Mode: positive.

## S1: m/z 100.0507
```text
55.0548,1124
57.0452,2625 <C2H5N2+ loss of HNCO>
57.0578,1323
58.0531,1793
59.0609,665
71.0496,800
72.0448,4822
73.0400,10000 <C2H5N2O+ loss of HCN>
79.0545,1070
81.0699,1235
83.0128,728
83.0241,1562 <C3H3N2O+ loss of NH3>
98.0715,1174
100.0507,8701 <C3H6N3O+ precursor>
```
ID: Likely formula C3H5N3O ([M+H]+, ion C3H6N3O+). Retention time: 0.4 min.

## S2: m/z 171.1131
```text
70.0655,2600 <C4H8N+>
98.0602,1787 <C5H8NO+ loss of C3H7NO>
100.1121,961 <C6H14N+ loss of C2HNO2>
111.0807,461 <C7H11O+ loss of CH4N2O>
112.0767,782 <C6H10NO+ loss of C2H5NO>
115.0869,10000 <C5H11N2O+ loss of C3H4O>
126.0553,573 <C6H8NO2+ loss of C2H7N>
126.0919,1026 <C7H12NO+ loss of CH3NO>
140.0710,390
143.1184,828 <C7H15N2O+ loss of CO>
153.1024,1318 <C8H13N2O+ loss of H2O>
154.0860,1017 <C8H12NO2+ loss of NH3>
155.1181,472
171.1130,2263 <C8H15N2O2+ precursor>
```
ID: Ion formula C8H15N2O2+; adduct and structure open. Retention time: 0.6 min.

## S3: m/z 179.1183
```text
91.0545,263 <C7H7+ loss of C3H8N2O>
105.0338,684 <C7H5O+ loss of C3H10N2>
119.0853,364 <C9H11+ loss of CH4N2O>
120.0809,215 <C8H10N+ loss of C2H5NO>
134.0970,401 <C9H12N+ loss of CH3NO>
135.0558,331 <C7H7N2O+ loss of C3H8>
148.0757,511 <C9H10NO+ loss of CH5N>
149.1075,692 <C9H13N2+ loss of CH2O>
150.0913,249 <C9H12NO+ loss of CH3N>
161.0701,257
161.1075,579 <C10H13N2+ loss of H2O>
162.0915,4629 <C10H12NO+ loss of NH3>
163.0956,332
179.1180,10000 <C10H15N2O+ precursor>
```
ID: Ion formula C10H15N2O+; adduct and structure open. Retention time: 0.6 min.

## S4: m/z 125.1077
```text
55.0547,938 <C4H7+ loss of C3H6N2>
56.0501,1050 <C3H6N+ loss of C4H7N>
68.0499,1118 <C4H6N+ loss of C3H7N>
69.0704,900 <C5H9+ loss of C2H4N2>
70.0655,10000 <C4H8N+ loss of C3H5N>
81.0702,674 <C6H9+ loss of CH4N2>
82.0653,2085 <C5H8N+ loss of C2H5N>
83.0685,668
84.0809,3606 <C5H10N+ loss of C2H3N>
84.9599,6611
99.0918,1599 <C5H11N2+ loss of C2H2>
109.0285,1058
110.0602,822
110.0968,1207
```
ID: Ion formula C7H13N2+; adduct and structure open. Retention time: 0.6 min.

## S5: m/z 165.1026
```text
68.0498,717 <C4H6N+ loss of C5H7NO>
70.0655,10000 <C4H8N+ loss of C5H5NO>
84.0811,375
95.0608,321
98.0963,361
105.0339,413 <C7H5O+ loss of C2H8N2>
120.0808,1534 <C8H10N+ loss of CH3NO>
123.0548,356
123.0923,406 <C7H11N2+ loss of C2H2O>
132.0445,335
137.0706,522 <C7H9N2O+ loss of C2H4>
137.1074,824 <C8H13N2+ loss of CO>
147.0916,919 <C9H11N2+ loss of H2O>
165.1024,8540 <C9H13N2O+ precursor>
```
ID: Ion formula C9H13N2O+; adduct and structure open. Retention time: 0.6 min.

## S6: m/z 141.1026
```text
55.0548,303
56.9429,314
70.0656,606 <C4H8N+ loss of C3H5NO>
72.9375,324
82.0654,2061 <C5H8N+ loss of C2H5NO>
84.0811,427 <C5H10N+ loss of C2H3NO>
85.0762,1202 <C4H9N2+ loss of C3H4O>
98.0603,612 <C5H8NO+ loss of C2H5N>
99.0918,10000 <C5H11N2+ loss of C2H2O>
100.0757,631 <C5H10NO+ loss of C2H3N>
110.0606,381
113.9639,1460
124.0761,701 <C7H10NO+ loss of NH3>
141.1026,765 <C7H13N2O+ precursor>
```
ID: Ion formula C7H13N2O+; adduct and structure open. Retention time: 0.6 min.

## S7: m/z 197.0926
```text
70.0655,1951 <C4H8N+>
84.0810,688 <C5H10N+>
94.0290,254 <C5H4NO+>
100.0393,514 <C4H6NO2+ loss of C5H7NO>
127.0870,623 <C6H11N2O+ loss of C3H2O2>
139.0868,287 <C7H11N2O+ loss of C2H2O2>
151.0867,1768 <C8H11N2O+ loss of CH2O2>
153.1023,354 <C8H13N2O+ loss of CO2>
165.1031,229
166.0862,283
169.0975,575 <C8H13N2O2+ loss of CO>
179.0821,1271 <C9H11N2O2+ loss of H2O>
179.1181,1549
197.0928,10000 <C9H13N2O3+ precursor>
```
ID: Ion formula C9H13N2O3+; adduct and structure open. Retention time: 0.6 min.

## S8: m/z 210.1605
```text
70.0655,2883 <C4H8N+>
84.0447,664 <C4H6NO+>
84.0809,539 <C5H10N+>
99.0918,1652 <C5H11N2+>
111.0920,673 <C6H11N2+ loss of C5H9NO>
126.1279,526 <C8H16N+ loss of C3H4N2O>
141.1020,512 <C7H13N2O+ loss of C4H7N>
149.0601,752
165.1025,861 <C9H13N2O+ loss of C2H7N>
179.1179,1211 <C10H15N2O+ loss of CH5N>
192.1139,731
193.0982,963
193.1340,3298 <C11H17N2O+ loss of NH3>
210.1607,10000 <C11H20N3O+ precursor>
```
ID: Ion formula C11H20N3O+; adduct and structure open. Retention time: 0.6 min.

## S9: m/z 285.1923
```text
70.0655,9746 <C4H8N+>
84.0811,948 <C5H10N+>
86.0966,3931 <C5H12N+>
98.0602,1683 <C5H8NO+>
112.0758,2556 <C6H10NO+>
115.0870,5103 <C5H11N2O+>
127.0870,8354 <C6H11N2O+>
129.1026,3547 <C6H13N2O+>
140.0714,1938 <C7H10NO2+>
155.0818,10000 <C7H11N2O2+>
172.1081,1740 <C7H14N3O2+>
187.1083,966 <C8H15N2O3+ loss of C5H10N2>
222.1245,4097 <C11H16N3O2+ loss of C2H9NO>
240.1341,1967 <C11H18N3O3+ loss of C2H7N>
```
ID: Likely formula C13H24N4O3 ([M+H]+, ion C13H25N4O3+). Retention time: 0.6 min.

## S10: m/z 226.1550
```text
70.0655,8457 <C4H8N+>
84.0446,1602 <C4H6NO+>
84.0810,975 <C5H10N+>
86.0965,2487 <C5H12N+>
112.0758,1548 <C6H10NO+>
113.0710,2910 <C5H9N2O+>
116.0709,3728 <C5H10NO2+>
124.0763,977 <C7H10NO+>
127.0870,2056 <C6H11N2O+ loss of C5H9NO>
141.1025,1221 <C7H13N2O+ loss of C4H7NO>
181.0977,1519 <C9H13N2O2+ loss of C2H7N>
181.1341,1270 <C10H17N2O+ loss of CH3NO>
209.0925,1774
226.1558,10000 <C11H20N3O2+ precursor>
```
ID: Ion formula C11H20N3O2+; adduct and structure open. Retention time: 0.6 min.

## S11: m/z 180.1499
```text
70.0656,1241 <C4H8N+>
111.0919,10000 <C6H11N2+ loss of C4H7N>
112.0953,288
135.0557,434
180.1499,8457 <C10H18N3+ precursor>
```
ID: Ion formula C10H18N3+; adduct and structure open. Retention time: 0.7 min.

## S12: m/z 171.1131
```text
70.0654,1355 <C4H8N+>
72.0812,6582 <C4H10N+ loss of C4H5NO2>
84.0809,920 <C5H10N+ loss of C3H5NO2>
98.0603,431 <C5H8NO+ loss of C3H7NO>
112.0759,1986 <C6H10NO+ loss of C2H5NO>
124.0760,589 <C7H10NO+ loss of CH5NO>
125.0967,637
126.0917,1790 <C7H12NO+ loss of CH3NO>
129.1026,10000 <C6H13N2O+ loss of C2H2O>
138.1032,962
140.0712,976 <C7H10NO2+ loss of CH5N>
153.1022,807 <C8H13N2O+ loss of H2O>
154.0866,2474 <C8H12NO2+ loss of NH3>
171.1123,1182 <C8H15N2O2+ precursor>
```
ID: Ion formula C8H15N2O2+; adduct and structure open. Retention time: 0.7 min.

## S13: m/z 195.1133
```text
70.0655,4775 <C4H8N+>
72.0810,1132 <C4H10N+>
96.0442,784 <C5H6NO+ loss of C5H9NO>
98.0963,1248 <C6H12N+ loss of C4H3NO2>
109.0764,1450 <C6H9N2+ loss of C4H6O2>
136.0761,872 <C8H10NO+ loss of C2H5NO>
150.0918,1938 <C9H12NO+ loss of CH3NO>
151.0866,1052 <C8H11N2O+ loss of C2H4O>
177.1023,2866 <C10H13N2O+ loss of H2O>
178.0860,925 <C10H12NO2+ loss of NH3>
178.1226,2300
179.0813,1323 <C9H11N2O2+ loss of CH4>
179.1180,1014
195.1129,10000 <C10H15N2O2+ precursor>
```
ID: Ion formula C10H15N2O2+; adduct and structure open. Retention time: 0.7 min.
Structure candidates for C10H14N2O2 [M+H]+, most likely first: O=C1C2CCCN2C(=O)C2CCCN12, p=0.07; Laccarin, CC(O)=C1C(O)=NC2C1=NCCC2C, p=0.06; not listed, p=0.87

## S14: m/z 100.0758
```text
56.0500,225
56.9652,303
58.0657,522 <C3H8N+ loss of C2H2O>
60.0449,10000 <C2H6NO+ loss of C3H4>
60.0813,775
61.9234,226
72.0811,255
74.0968,1694
79.0182,208
84.0448,216
```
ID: Ion formula C5H10NO+; adduct and structure open. Retention time: 0.7 min.

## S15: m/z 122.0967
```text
79.0547,309
81.0451,256
105.0701,10000 <C8H9+ loss of NH3>
106.0734,1268
122.0967,1043 <C8H12N+ precursor>
```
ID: Ion formula C8H12N+; adduct and structure open. Retention time: 0.7 min.

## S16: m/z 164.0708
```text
70.0655,332
84.0554,213
85.0762,300
105.0337,640 <C7H5O+ loss of C2H5NO>
118.0655,977 <C8H8N+ loss of CH2O2>
136.0757,287
146.0604,10000 <C9H8NO+ loss of H2O>
146.0967,370
147.0546,264
147.0640,425
147.0918,423
164.0704,1449 <C9H10NO2+ precursor>
```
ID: Ion formula C9H10NO2+; adduct and structure open. Retention time: 0.7 min.

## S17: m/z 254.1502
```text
70.0655,5664 <C4H8N+>
84.0810,762 <C5H10N+>
86.0604,615 <C4H8NO+>
112.0760,10000 <C6H10NO+>
113.0714,496 <C5H9N2O+>
113.0790,390
115.0869,1043 <C5H11N2O+>
124.0757,495 <C7H10NO+>
127.0869,395
140.0710,6411 <C7H10NO2+>
141.1024,427 <C7H13N2O+>
208.1448,444 <C11H18N3O+ loss of CH2O2>
236.1403,859 <C12H18N3O2+ loss of H2O>
254.1481,1903 <C12H20N3O3+ precursor>
```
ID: Likely formula C12H19N3O3 ([M+H]+, ion C12H20N3O3+). Likely class: Carboxylic acids and derivatives. Retention time: 0.7 min.
Structure candidates for C12H19N3O3 [M+H]+, most likely first: CC(=O)N1CCCC1C(=O)N1CCCC1C(N)=O, p=0.49; CC=C(NC(=O)C1CCCN1C(C)=O)C(=O)NC, p=0.03; not listed, p=0.48

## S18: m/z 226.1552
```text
70.0656,6372 <C4H8N+>
72.0812,4504 <C4H10N+>
84.0810,1224 <C5H10N+>
86.0966,4871 <C5H12N+>
112.0759,2646 <C6H10NO+>
115.0869,7227 <C5H11N2O+>
116.0708,3743 <C5H10NO2+>
128.0902,636
129.1026,10000 <C6H13N2O+ loss of C5H7NO>
140.0709,1222 <C7H10NO2+ loss of C4H10N2>
183.1134,941 <C9H15N2O2+ loss of C2H5N>
183.1492,1096 <C10H19N2O+ loss of HNCO>
197.1399,786
211.1081,776
```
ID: Ion formula C11H20N3O2+; adduct and structure open. Retention time: 0.7 min.

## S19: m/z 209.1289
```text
70.0655,4502 <C4H8N+>
84.0810,1405 <C5H10N+>
98.0600,1727 <C5H8NO+>
115.0869,3384 <C5H11N2O+ loss of C6H6O>
149.0604,2369 <C9H9O2+ loss of C2H8N2>
151.0866,1211 <C8H11N2O+ loss of C3H6O>
165.0661,1005 <C8H9N2O2+ loss of C3H8>
165.1024,1794 <C9H13N2O+ loss of C2H4O>
179.1186,1425 <C10H15N2O+ loss of CH2O>
191.1185,2971 <C11H15N2O+ loss of H2O>
192.1017,1447 <C11H14NO2+ loss of NH3>
193.0980,1750 <C10H13N2O2+ loss of CH4>
193.1355,2219
209.1286,10000 <C11H17N2O2+ precursor>
```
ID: Ion formula probably C11H17N2O2+. Retention time: 0.7 min.

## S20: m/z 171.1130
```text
58.0656,6797 <C3H8N+>
70.0655,4866 <C4H8N+>
72.0811,4197 <C4H10N+ loss of C4H5NO2>
86.0965,10000 <C5H12N+ loss of C3H3NO2>
97.0647,3728 <C6H9O+ loss of C2H6N2O>
109.0651,4585 <C7H9O+ loss of CH6N2O>
114.0914,4631 <C6H12NO+ loss of C2H3NO>
126.0915,3992 <C7H12NO+ loss of CH3NO>
128.1072,4026 <C7H14NO+ loss of HNCO>
131.1177,4265
154.0867,8687 <C8H12NO2+ loss of NH3>
155.0901,4006
156.1022,9956
156.1384,8330
```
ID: Ion formula C8H15N2O2+; adduct and structure open. Retention time: 0.7 min.

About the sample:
Organism or sample type: Homo sapiens
Instrument: Q Exactive
Material: tooth crown (enamel and dentin)
Treatment: hydrogen peroxide bleaching
Method: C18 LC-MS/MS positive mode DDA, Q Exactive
Data set: phase 3 300 human teeth samples
